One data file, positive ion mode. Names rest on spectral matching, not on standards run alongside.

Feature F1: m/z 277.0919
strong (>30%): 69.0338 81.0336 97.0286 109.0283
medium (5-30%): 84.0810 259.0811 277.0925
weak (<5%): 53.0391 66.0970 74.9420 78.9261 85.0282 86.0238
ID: Ion formula C11H17O8+; adduct and structure open. tR 79 s.
Peaks: 53.0391 C4H5+; 69.0338 C4H5O+; 81.0336 C5H5O+; 85.0282 C4H5O2+; 97.0286 C5H5O2+; 109.0283 C6H5O2+; 259.0811 C11H15O7+; 277.0925 C11H17O8+ (precursor)

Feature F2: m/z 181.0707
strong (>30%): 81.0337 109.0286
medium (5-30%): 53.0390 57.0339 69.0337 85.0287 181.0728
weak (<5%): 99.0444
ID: Tentative: myo-Inositol (C6H12O6, [M+H]+), OC1C(O)C(O)C(O)C(O)C1O, or a close isomer. tR 80 s.
Peaks: 53.0390 C4H5+; 57.0339 C3H5O+; 69.0337 C4H5O+; 81.0337 C5H5O+; 85.0287 C4H5O2+; 99.0444 C5H7O2+; 109.0286 C6H5O2+; 181.0728 C6H13O6+ (precursor)

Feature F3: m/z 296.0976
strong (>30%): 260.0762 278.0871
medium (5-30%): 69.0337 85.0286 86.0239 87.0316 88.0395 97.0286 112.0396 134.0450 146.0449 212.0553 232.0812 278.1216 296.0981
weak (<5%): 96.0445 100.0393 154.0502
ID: Ion C10H18NO9+, likely [M+H]+ of C10H17NO9; structure open. tR 82 s.
Peaks: 69.0337 C4H5O+; 85.0286 C4H5O2+; 86.0239 C3H4NO2+; 88.0395 C3H6NO2+; 97.0286 C5H5O2+; 112.0396 C5H6NO2+; 134.0450 C4H8NO4+; 146.0449 C5H8NO4+; 212.0553 C9H10NO5+; 232.0812 C9H14NO6+; 260.0762 C10H14NO7+; 278.0871 C10H16NO8+; 296.0981 C10H18NO9+ (precursor)
Ranked candidates for C10H17NO9 [M+H]+: O=C(O)CC(NCC(=O)C(O)C(O)C(O)CO)C(=O)O (0.27); O=C(O)CC(NCC1(O)OC(CO)C(O)C1O)C(=O)O (0.06); something else (0.67)

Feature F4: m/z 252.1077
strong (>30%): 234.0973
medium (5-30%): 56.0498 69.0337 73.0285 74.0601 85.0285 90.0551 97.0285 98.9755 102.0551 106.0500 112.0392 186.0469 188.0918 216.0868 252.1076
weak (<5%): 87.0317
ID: Ion C9H18NO7+, likely [M+H]+ of C9H17NO7; structure open. Class: Carboxylic acids and derivatives. tR 83 s.
Peaks: 56.0498 C3H6N+; 69.0337 C4H5O+; 73.0285 C3H5O2+; 74.0601 C3H8NO+; 85.0285 C4H5O2+; 90.0551 C3H8NO2+; 97.0285 C5H5O2+; 102.0551 C4H8NO2+; 106.0500 C3H8NO3+; 112.0392 C5H6NO2+; 188.0918 C8H14NO4+; 216.0868 C9H14NO5+; 234.0973 C9H16NO6+; 252.1076 C9H18NO7+ (precursor)
Ranked candidates for C9H17NO7 [M+H]+: N-(1-Deoxy-1-fructosyl)alanine, CC(NCC1(O)OC(CO)C(O)C1O)C(=O)O (0.21); N-(1-deoxy-fructopyranos-1-yl)-alanine betaine, CC(NCC1(O)OCC(O)C(O)C1O)C(=O)O (0.16); CC(NC(C=O)C(O)C(O)C(O)CO)C(=O)O (0.14); CC(NCC(=O)C(O)C(O)C(O)CO)C(=O)O (0.04); something else (0.45)

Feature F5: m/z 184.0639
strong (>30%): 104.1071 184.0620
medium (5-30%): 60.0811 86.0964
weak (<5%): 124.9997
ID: Ion formula C5H14NO4S+; adduct and structure open. Class: Organic sulfuric acids and derivatives. tR 85 s.
Peaks: 60.0811 C3H10N+; 86.0964 C5H12N+; 104.1071 C5H14NO+; 184.0620 C5H14NO4S+ (precursor)

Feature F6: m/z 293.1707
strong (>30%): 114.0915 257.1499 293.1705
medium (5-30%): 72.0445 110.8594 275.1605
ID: Ion C12H25N2O6+, likely [M+H]+ of C12H24N2O6; structure open. tR 92 s.
Peaks: 72.0445 C3H6NO+; 114.0915 C6H12NO+; 257.1499 C12H21N2O4+; 275.1605 C12H23N2O5+; 293.1705 C12H25N2O6+ (precursor)

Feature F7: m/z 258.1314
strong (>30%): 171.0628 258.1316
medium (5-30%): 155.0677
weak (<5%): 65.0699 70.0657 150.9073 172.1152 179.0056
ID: Ion formula C10H21NNaO5+; adduct and structure open. tR 93 s.
Peaks: 70.0657 C4H8N+; 155.0677 C6H12NaO3+; 171.0628 C6H12NaO4+; 258.1316 C10H21NNaO5+ (precursor)

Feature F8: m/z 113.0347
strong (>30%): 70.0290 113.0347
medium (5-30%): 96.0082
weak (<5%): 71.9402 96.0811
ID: Ion C4H5N2O2+, likely [M+H]+ of C4H4N2O2; structure open. tR 190 s.
Peaks: 70.0290 C3H4NO+; 96.0082 C4H2NO2+; 113.0347 C4H5N2O2+ (precursor)
Ranked candidates for C4H4N2O2 [M+H]+: Uracil, O=c1cc[nH]c(=O)[nH]1 (0.11); something else (0.89)

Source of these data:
Sample origin: Camellia sinensis
Instrument: Thermo Q-Exactive Focus
Material: dark tea leaves
Data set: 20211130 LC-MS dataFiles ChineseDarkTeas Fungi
